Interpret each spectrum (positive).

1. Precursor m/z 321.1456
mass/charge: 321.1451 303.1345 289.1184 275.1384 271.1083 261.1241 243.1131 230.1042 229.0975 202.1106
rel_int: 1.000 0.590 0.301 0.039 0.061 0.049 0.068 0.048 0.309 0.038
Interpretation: Ion formula C16H21N2O5+; adduct and structure open. RT = 2.5 min.
Peak formulas, by exact mass: 229.0975: C13H13N2O2+ (loss of C3H8O3); 230.1042: C10H16NO5+ (loss of C6H5N); 243.1131: C14H15N2O2+ (loss of C2H6O3); 261.1241: C14H17N2O3+ (loss of C2H4O2); 271.1083: C15H15N2O3+ (loss of CH6O2); 289.1184: C15H17N2O4+ (loss of CH4O); 303.1345: C16H19N2O4+ (loss of H2O); 321.1451: C16H21N2O5+ precursor

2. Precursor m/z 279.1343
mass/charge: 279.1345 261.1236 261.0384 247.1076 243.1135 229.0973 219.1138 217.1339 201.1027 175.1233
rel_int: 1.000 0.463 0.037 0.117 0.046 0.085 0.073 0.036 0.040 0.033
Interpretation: Likely formula C14H18N2O4 ([M+H]+, ion C14H19N2O4+). RT = 2.5 min.
Peak formulas, by exact mass: 175.1233: C11H15N2+ (loss of C3H4O4); 201.1027: C12H13N2O+ (loss of C2H6O3); 217.1339: C13H17N2O+ (loss of CH2O3); 219.1138: C12H15N2O2+ (loss of C2H4O2); 229.0973: C13H13N2O2+ (loss of CH6O2); 243.1135: C14H15N2O2+ (loss of 2 H2O); 247.1076: C13H15N2O3+ (loss of CH4O); 261.1236: C14H17N2O3+ (loss of H2O); 279.1345: C14H19N2O4+ precursor

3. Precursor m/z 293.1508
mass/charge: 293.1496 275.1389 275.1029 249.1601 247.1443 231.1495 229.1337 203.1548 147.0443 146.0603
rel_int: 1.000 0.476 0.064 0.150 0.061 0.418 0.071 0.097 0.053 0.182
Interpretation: Likely formula C15H20N2O4 ([M+H]+, ion C15H21N2O4+). RT = 2.5 min.
Peak formulas, by exact mass: 146.0603: C9H8NO+ (loss of C6H13NO3); 147.0443: C9H7O2+ (loss of C6H14N2O2); 203.1548: C13H19N2+ (loss of C2H2O4); 229.1337: C14H17N2O+ (loss of CH2O2 + H2O); 231.1495: C14H19N2O+ (loss of CH2O3); 247.1443: C14H19N2O2+ (loss of CH2O2); 249.1601: C14H21N2O2+ (loss of CO2); 275.1389: C15H19N2O3+ (loss of H2O); 293.1496: C15H21N2O4+ precursor

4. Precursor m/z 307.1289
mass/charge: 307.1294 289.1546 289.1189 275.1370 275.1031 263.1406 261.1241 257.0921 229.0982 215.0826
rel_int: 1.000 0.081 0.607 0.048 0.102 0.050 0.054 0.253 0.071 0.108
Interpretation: Likely formula C15H18N2O5 ([M+H]+, ion C15H19N2O5+). RT = 2.6 min.
Peak formulas, by exact mass: 215.0826: C12H11N2O2+ (loss of C3H8O3); 229.0982: C13H13N2O2+ (loss of C2H6O3); 257.0921: C14H13N2O3+ (loss of CH6O2); 261.1241: C14H17N2O3+ (loss of CH2O2); 263.1406: C14H19N2O3+ (loss of CO2); 275.1031: C14H15N2O4+ (loss of CH4O); 289.1189: C15H17N2O4+ (loss of H2O); 307.1294: C15H19N2O5+ precursor

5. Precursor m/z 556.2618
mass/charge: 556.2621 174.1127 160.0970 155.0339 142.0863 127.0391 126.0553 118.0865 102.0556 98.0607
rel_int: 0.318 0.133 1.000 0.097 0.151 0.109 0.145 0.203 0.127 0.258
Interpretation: Likely formula C23H41NO14 ([M+H]+, ion C23H42NO14+). Class: Organooxygen compounds. RT = 2.6 min.
Peak formulas, by exact mass: 98.0607: C5H8NO+; 102.0556: C4H8NO2+; 118.0865: C5H12NO2+; 126.0553: C6H8NO2+; 127.0391: C6H7O3+; 142.0863: C7H12NO2+; 155.0339: C7H7O4+; 160.0970: C7H14NO3+; 174.1127: C8H16NO3+; 556.2621: C23H42NO14+ precursor

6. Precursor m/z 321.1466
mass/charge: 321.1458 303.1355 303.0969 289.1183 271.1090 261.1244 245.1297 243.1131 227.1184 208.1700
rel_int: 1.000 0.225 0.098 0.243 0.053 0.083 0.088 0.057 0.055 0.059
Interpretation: Ion formula C16H21N2O5+; adduct and structure open. RT = 2.6 min.
Possible structures for C16H22N2O6 [M+H-H2O]+ (probability): Pyriferine b, C=C1CCC(OC)C(=O)C1=C(O)C1(C)NC(=O)CCC(N)C(=O)O1 (0.18); none of these (0.82)
Peak formulas, by exact mass: 227.1184: C14H15N2O+ (loss of C2H6O4); 243.1131: C14H15N2O2+ (loss of C2H6O3); 245.1297: C14H17N2O2+ (loss of C2H4O3); 261.1244: C14H17N2O3+ (loss of C2H4O2); 271.1090: C15H15N2O3+ (loss of CH6O2); 289.1183: C15H17N2O4+ (loss of CH4O); 303.1355: C16H19N2O4+ (loss of H2O); 321.1458: C16H21N2O5+ precursor

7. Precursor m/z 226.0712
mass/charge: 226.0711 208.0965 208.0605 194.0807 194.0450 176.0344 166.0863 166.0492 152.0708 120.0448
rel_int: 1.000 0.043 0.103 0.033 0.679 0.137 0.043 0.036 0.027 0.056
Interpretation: Ion formula C10H12NO5+; adduct and structure open. RT = 2.7 min.
Peak formulas, by exact mass: 120.0448: C7H6NO+ (loss of C3H6O4); 176.0344: C9H6NO3+ (loss of CH6O2); 194.0450: C9H8NO4+ (loss of CH4O); 208.0605: C10H10NO4+ (loss of H2O); 226.0711: C10H12NO5+ precursor

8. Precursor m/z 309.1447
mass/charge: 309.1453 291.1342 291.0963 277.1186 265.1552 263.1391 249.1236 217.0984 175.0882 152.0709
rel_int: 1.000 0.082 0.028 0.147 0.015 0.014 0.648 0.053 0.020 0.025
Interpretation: Likely formula C15H20N2O5 ([M+H]+, ion C15H21N2O5+). RT = 2.7 min.
Peak formulas, by exact mass: 217.0984: C12H13N2O2+ (loss of C3H8O3); 249.1236: C13H17N2O3+ (loss of C2H4O2); 277.1186: C14H17N2O4+ (loss of CH4O); 291.1342: C15H19N2O4+ (loss of H2O); 309.1453: C15H21N2O5+ precursor

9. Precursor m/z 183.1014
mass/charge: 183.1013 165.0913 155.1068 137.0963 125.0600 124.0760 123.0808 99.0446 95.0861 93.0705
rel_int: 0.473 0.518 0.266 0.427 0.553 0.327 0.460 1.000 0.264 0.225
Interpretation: Ion formula C10H15O3+; adduct and structure open. RT = 2.7 min.
Peak formulas, by exact mass: 93.0705: C7H9+ (loss of C3H6O3); 95.0861: C7H11+ (loss of C3H4O3); 99.0446: C5H7O2+ (loss of C5H8O); 123.0808: C8H11O+ (loss of C2H4O2); 125.0600: C7H9O2+ (loss of C3H6O); 137.0963: C9H13O+ (loss of CH2O2); 155.1068: C9H15O2+ (loss of CO); 165.0913: C10H13O2+ (loss of H2O); 183.1013: C10H15O3+ precursor

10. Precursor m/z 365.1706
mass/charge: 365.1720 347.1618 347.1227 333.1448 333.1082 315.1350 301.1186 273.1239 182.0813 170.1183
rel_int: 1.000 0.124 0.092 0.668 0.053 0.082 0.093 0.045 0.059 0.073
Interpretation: Ion formula C18H25N2O6+; adduct and structure open. RT = 2.8 min.
Peak formulas, by exact mass: 170.1183: C9H16NO2+ (loss of C9H9NO4); 182.0813: C9H12NO3+ (loss of C9H13NO3); 273.1239: C15H17N2O3+ (loss of C3H8O3); 301.1186: C16H17N2O4+ (loss of C2H8O2); 315.1350: C17H19N2O4+ (loss of CH6O2); 333.1448: C17H21N2O5+ (loss of CH4O); 347.1618: C18H23N2O5+ (loss of H2O); 365.1720: C18H25N2O6+ precursor

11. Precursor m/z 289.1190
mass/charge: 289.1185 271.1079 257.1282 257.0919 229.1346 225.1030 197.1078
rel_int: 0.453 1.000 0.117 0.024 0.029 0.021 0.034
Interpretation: Likely formula C15H16N2O4 ([M+H]+, ion C15H17N2O4+). RT = 2.8 min.
Peak formulas, by exact mass: 271.1079: C15H15N2O3+ (loss of H2O); 289.1185: C15H17N2O4+ precursor

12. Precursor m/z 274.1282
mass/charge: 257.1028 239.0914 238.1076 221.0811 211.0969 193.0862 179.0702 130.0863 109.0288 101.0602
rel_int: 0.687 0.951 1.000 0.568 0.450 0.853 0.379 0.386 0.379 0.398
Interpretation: Ion formula C12H20NO6+; adduct and structure open. RT = 2.9 min.
Peak formulas, by exact mass: 101.0602: C5H9O2+ (loss of C7H11NO4); 109.0288: C6H5O2+ (loss of C6H15NO4); 130.0863: C6H12NO2+ (loss of C6H8O4); 179.0702: C10H11O3+ (loss of C2H9NO3); 193.0862: C11H13O3+ (loss of CH7NO3); 211.0969: C11H15O4+ (loss of CH5NO2); 221.0811: C12H13O4+ (loss of 2 H2O + NH3); 238.1076: C12H16NO4+ (loss of 2 H2O); 239.0914: C12H15O5+ (loss of H2O + NH3); 257.1028: C12H17O6+ (loss of NH3)

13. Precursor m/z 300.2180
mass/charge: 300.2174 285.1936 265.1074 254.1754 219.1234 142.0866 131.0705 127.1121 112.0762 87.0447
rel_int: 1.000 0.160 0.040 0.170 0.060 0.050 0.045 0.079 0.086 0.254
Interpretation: Ion formula C16H30NO4+; adduct and structure open. RT = 3.0 min.
Peak formulas, by exact mass: 87.0447: C4H7O2+; 112.0762: C6H10NO+ (loss of C10H20O3); 127.1121: C8H15O+ (loss of C8H15NO3); 131.0705: C6H11O3+ (loss of C10H19NO); 142.0866: C7H12NO2+ (loss of C9H18O2); 254.1754: C14H24NO3+ (loss of C2H6O); 300.2174: C16H30NO4+ precursor

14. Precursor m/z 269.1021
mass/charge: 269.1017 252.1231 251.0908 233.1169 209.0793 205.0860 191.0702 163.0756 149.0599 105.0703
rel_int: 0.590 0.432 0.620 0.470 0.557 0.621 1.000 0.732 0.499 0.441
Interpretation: Ion formula C13H17O6+; adduct and structure open. RT = 3.0 min.
Peak formulas, by exact mass: 105.0703: C8H9+ (loss of C5H8O6); 149.0599: C9H9O2+ (loss of C4H8O4); 163.0756: C10H11O2+ (loss of C3H6O4); 191.0702: C11H11O3+ (loss of C2H6O3); 205.0860: C12H13O3+ (loss of CH2O2 + H2O); 269.1017: C13H17O6+ precursor

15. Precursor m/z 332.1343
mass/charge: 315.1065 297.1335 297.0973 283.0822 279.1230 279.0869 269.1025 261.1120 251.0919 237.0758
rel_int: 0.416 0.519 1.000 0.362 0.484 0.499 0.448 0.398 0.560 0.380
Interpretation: Ion formula C14H22NO8+; adduct and structure open. RT = 3.0 min.
Peak formulas, by exact mass: 237.0758: C12H13O5+ (loss of C2H9NO3); 251.0919: C13H15O5+ (loss of CH7NO3); 269.1025: C13H17O6+ (loss of CH5NO2); 279.0869: C14H15O6+ (loss of 2 H2O + NH3); 283.0822: C13H15O7+ (loss of CH7NO); 297.0973: C14H17O7+ (loss of H2O + NH3)

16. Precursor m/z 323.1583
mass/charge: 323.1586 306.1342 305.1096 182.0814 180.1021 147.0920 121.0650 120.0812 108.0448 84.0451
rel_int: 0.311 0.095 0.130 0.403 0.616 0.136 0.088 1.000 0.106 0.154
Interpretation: Likely formula C16H22N2O5 ([M+H]+, ion C16H23N2O5+). RT = 3.1 min.
Peak formulas, by exact mass: 84.0451: C4H6NO+; 108.0448: C6H6NO+; 120.0812: C8H10N+; 121.0650: C8H9O+; 147.0920: C9H11N2+ (loss of C7H12O5); 180.1021: C10H14NO2+ (loss of C6H9NO3); 182.0814: C9H12NO3+ (loss of C7H11NO2); 306.1342: C16H20NO5+ (loss of NH3); 323.1586: C16H23N2O5+ precursor

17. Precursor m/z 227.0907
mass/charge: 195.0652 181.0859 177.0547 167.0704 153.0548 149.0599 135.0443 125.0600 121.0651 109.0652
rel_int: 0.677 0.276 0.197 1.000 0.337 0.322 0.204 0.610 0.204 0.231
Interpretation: Ion formula C11H15O5+; adduct and structure open. RT = 3.2 min.
Peak formulas, by exact mass: 109.0652: C7H9O+ (loss of C4H6O4); 121.0651: C8H9O+ (loss of C3H6O4); 125.0600: C7H9O2+ (loss of C4H6O3); 135.0443: C8H7O2+ (loss of C3H8O3); 149.0599: C9H9O2+ (loss of C2H6O3); 153.0548: C8H9O3+ (loss of C3H6O2); 167.0704: C9H11O3+ (loss of C2H4O2); 177.0547: C10H9O3+ (loss of CH6O2); 181.0859: C10H13O3+ (loss of CH2O2); 195.0652: C10H11O4+ (loss of CH4O)

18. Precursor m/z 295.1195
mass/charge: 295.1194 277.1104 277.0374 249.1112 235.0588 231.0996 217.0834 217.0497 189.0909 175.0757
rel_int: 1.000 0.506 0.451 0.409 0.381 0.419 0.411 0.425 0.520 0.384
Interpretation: Ion formula C15H19O6+; adduct and structure open. May be an in-source fragment. RT = 3.2 min.
Peak formulas, by exact mass: 175.0757: C11H11O2+ (loss of C4H8O4); 189.0909: C12H13O2+ (loss of C3H6O4); 217.0497: C12H9O4+ (loss of C3H10O2); 295.1194: C15H19O6+ precursor

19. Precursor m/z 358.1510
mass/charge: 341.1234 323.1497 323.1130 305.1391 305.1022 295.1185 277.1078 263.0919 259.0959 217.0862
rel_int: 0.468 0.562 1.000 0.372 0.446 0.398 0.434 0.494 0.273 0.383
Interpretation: Ion formula C16H24NO8+; adduct and structure open. RT = 3.3 min.
Peak formulas, by exact mass: 217.0862: C13H13O3+ (loss of C3H11NO5); 263.0919: C14H15O5+ (loss of C2H9NO3); 277.1078: C15H17O5+ (loss of CH7NO3); 295.1185: C15H19O6+ (loss of CH5NO2); 305.1022: C16H17O6+ (loss of 2 H2O + NH3); 323.1130: C16H19O7+ (loss of H2O + NH3); 341.1234: C16H21O8+ (loss of NH3)

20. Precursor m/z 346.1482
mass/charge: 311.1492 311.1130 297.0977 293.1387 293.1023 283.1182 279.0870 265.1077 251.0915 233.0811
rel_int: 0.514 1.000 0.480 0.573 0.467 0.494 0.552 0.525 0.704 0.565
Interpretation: Likely formula C15H20O8 ([M+NH4]+, ion C15H24NO8+). RT = 3.3 min.
Peak formulas, by exact mass: 233.0811: C13H13O4+ (loss of C2H11NO4); 251.0915: C13H15O5+ (loss of C2H9NO3); 265.1077: C14H17O5+ (loss of CH7NO3); 279.0870: C14H15O6+ (loss of CH9NO2); 283.1182: C14H19O6+ (loss of CH5NO2); 293.1023: C15H17O6+ (loss of 2 H2O + NH3); 297.0977: C14H17O7+ (loss of CH7NO); 311.1130: C15H19O7+ (loss of H2O + NH3)

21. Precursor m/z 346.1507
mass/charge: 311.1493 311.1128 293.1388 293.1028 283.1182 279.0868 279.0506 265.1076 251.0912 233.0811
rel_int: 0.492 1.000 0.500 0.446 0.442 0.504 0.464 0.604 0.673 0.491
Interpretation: Likely formula C15H20O8 ([M+NH4]+, ion C15H24NO8+). RT = 3.4 min.
Peak formulas, by exact mass: 233.0811: C13H13O4+ (loss of C2H11NO4); 251.0912: C13H15O5+ (loss of C2H9NO3); 265.1076: C14H17O5+ (loss of CH7NO3); 279.0868: C14H15O6+ (loss of CH9NO2); 283.1182: C14H19O6+ (loss of CH5NO2); 293.1028: C15H17O6+ (loss of 2 H2O + NH3); 311.1128: C15H19O7+ (loss of H2O + NH3)

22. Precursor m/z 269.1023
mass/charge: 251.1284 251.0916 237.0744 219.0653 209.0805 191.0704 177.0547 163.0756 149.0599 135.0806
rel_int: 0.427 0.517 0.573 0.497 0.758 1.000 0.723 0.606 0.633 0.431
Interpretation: Ion formula C13H17O6+; adduct and structure open. RT = 3.4 min.
Peak formulas, by exact mass: 135.0806: C9H11O+ (loss of C4H6O5); 149.0599: C9H9O2+ (loss of C4H8O4); 163.0756: C10H11O2+ (loss of C3H6O4); 177.0547: C10H9O3+ (loss of C3H8O3); 191.0704: C11H11O3+ (loss of C2H6O3); 209.0805: C11H13O4+ (loss of C2H4O2); 219.0653: C12H11O4+ (loss of CH6O2); 251.0916: C13H15O5+ (loss of H2O)

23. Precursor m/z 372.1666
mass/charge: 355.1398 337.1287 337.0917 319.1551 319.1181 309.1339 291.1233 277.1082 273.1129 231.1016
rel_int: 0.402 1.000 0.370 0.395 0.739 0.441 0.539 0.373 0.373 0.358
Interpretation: Likely formula C17H22O8 ([M+NH4]+, ion C17H26NO8+). RT = 3.4 min.
Peak formulas, by exact mass: 231.1016: C14H15O3+ (loss of C3H11NO5); 273.1129: C16H17O4+ (loss of CH9NO4); 277.1082: C15H17O5+ (loss of C2H9NO3); 291.1233: C16H19O5+ (loss of CH7NO3); 309.1339: C16H21O6+ (loss of CH5NO2); 319.1181: C17H19O6+ (loss of 2 H2O + NH3); 337.1287: C17H21O7+ (loss of H2O + NH3); 355.1398: C17H23O8+ (loss of NH3)

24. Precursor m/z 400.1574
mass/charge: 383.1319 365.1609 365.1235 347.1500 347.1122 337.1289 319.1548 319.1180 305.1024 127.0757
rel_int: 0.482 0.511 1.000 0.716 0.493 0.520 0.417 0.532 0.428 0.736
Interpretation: Likely formula C18H22O9 ([M+NH4]+, ion C18H26NO9+). RT = 3.4 min.
Peak formulas, by exact mass: 127.0757: C7H11O2+; 305.1024: C16H17O6+ (loss of C2H9NO3); 319.1180: C17H19O6+ (loss of CH7NO3); 337.1289: C17H21O7+ (loss of CH5NO2); 347.1122: C18H19O7+ (loss of 2 H2O + NH3); 365.1235: C18H21O8+ (loss of H2O + NH3)

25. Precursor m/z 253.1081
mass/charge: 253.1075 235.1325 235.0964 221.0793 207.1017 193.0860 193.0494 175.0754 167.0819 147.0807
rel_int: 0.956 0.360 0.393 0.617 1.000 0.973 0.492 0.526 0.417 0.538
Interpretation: Ion formula C13H17O5+; adduct and structure open. RT = 3.5 min.
Peak formulas, by exact mass: 147.0807: C10H11O+ (loss of C3H6O4); 175.0754: C11H11O2+ (loss of C2H6O3); 193.0494: C10H9O4+ (loss of C3H8O); 193.0860: C11H13O3+ (loss of C2H4O2); 207.1017: C12H15O3+ (loss of CH2O2); 235.0964: C13H15O4+ (loss of H2O); 253.1075: C13H17O5+ precursor

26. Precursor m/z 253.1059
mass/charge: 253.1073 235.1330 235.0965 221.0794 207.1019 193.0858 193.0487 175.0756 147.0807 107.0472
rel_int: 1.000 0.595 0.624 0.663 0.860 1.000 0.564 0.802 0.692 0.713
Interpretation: Ion formula C13H17O5+; adduct and structure open. RT = 3.5 min.
Peak formulas, by exact mass: 147.0807: C10H11O+ (loss of C3H6O4); 175.0756: C11H11O2+ (loss of C2H6O3); 193.0858: C11H13O3+ (loss of C2H4O2); 207.1019: C12H15O3+ (loss of CH2O2); 235.0965: C13H15O4+ (loss of H2O); 253.1073: C13H17O5+ precursor

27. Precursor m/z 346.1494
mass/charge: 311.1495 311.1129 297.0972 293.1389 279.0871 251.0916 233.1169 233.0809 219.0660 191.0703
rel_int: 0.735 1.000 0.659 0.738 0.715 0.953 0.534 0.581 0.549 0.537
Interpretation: Likely formula C15H20O8 ([M+NH4]+, ion C15H24NO8+). RT = 3.5 min.
Peak formulas, by exact mass: 219.0660: C12H11O4+ (loss of C3H13NO4); 233.0809: C13H13O4+ (loss of C2H11NO4); 233.1169: C14H17O3+ (loss of CH7NO5); 251.0916: C13H15O5+ (loss of C2H9NO3); 279.0871: C14H15O6+ (loss of CH9NO2); 297.0972: C14H17O7+ (loss of CH7NO); 311.1129: C15H19O7+ (loss of H2O + NH3)

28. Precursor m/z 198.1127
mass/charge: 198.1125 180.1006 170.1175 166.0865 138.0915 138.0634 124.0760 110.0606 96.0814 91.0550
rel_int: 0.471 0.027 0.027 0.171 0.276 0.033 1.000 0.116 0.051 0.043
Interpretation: Ion formula C10H16NO3+; adduct and structure open. RT = 3.5 min.
Peak formulas, by exact mass: 91.0550: C7H7+ (loss of C3H9NO3); 96.0814: C6H10N+ (loss of C4H6O3); 110.0606: C6H8NO+ (loss of C4H8O2); 124.0760: C7H10NO+ (loss of C3H6O2); 138.0915: C8H12NO+ (loss of C2H4O2); 166.0865: C9H12NO2+ (loss of CH4O); 198.1125: C10H16NO3+ precursor

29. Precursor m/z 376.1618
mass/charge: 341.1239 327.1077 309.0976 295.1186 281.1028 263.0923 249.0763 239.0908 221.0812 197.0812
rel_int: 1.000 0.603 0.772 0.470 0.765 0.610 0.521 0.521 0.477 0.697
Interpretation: Likely formula C16H22O9 ([M+NH4]+, ion C16H26NO9+). RT = 3.5 min.
Peak formulas, by exact mass: 197.0812: C10H13O4+ (loss of C6H13NO5); 249.0763: C13H13O5+ (loss of C3H13NO4); 263.0923: C14H15O5+ (loss of C2H11NO4); 281.1028: C14H17O6+ (loss of C2H9NO3); 295.1186: C15H19O6+ (loss of CH7NO3); 309.0976: C15H17O7+ (loss of CH9NO2); 327.1077: C15H19O8+ (loss of CH7NO); 341.1239: C16H21O8+ (loss of H2O + NH3)

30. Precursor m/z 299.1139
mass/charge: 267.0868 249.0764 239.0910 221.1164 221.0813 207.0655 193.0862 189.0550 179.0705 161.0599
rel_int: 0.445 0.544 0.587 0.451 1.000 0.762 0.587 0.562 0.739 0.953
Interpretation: Likely formula C14H18O7 ([M+H]+, ion C14H19O7+). RT = 3.6 min.
Peak formulas, by exact mass: 161.0599: C10H9O2+ (loss of C4H10O5); 179.0705: C10H11O3+ (loss of C4H8O4); 189.0550: C11H9O3+ (loss of C3H10O4); 193.0862: C11H13O3+ (loss of C3H6O4); 207.0655: C11H11O4+ (loss of C3H8O3); 221.0813: C12H13O4+ (loss of C2H6O3); 249.0764: C13H13O5+ (loss of CH6O2); 267.0868: C13H15O6+ (loss of CH4O)

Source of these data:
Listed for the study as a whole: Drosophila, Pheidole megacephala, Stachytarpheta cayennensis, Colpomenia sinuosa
Instrument: Q Exactive
Preparation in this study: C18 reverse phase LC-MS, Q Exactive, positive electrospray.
Extract: methanol (100%)
Material: seawater dissolved organic matter
Latitude and longitude as deposited: 21.64 N, 158.06 W
Method: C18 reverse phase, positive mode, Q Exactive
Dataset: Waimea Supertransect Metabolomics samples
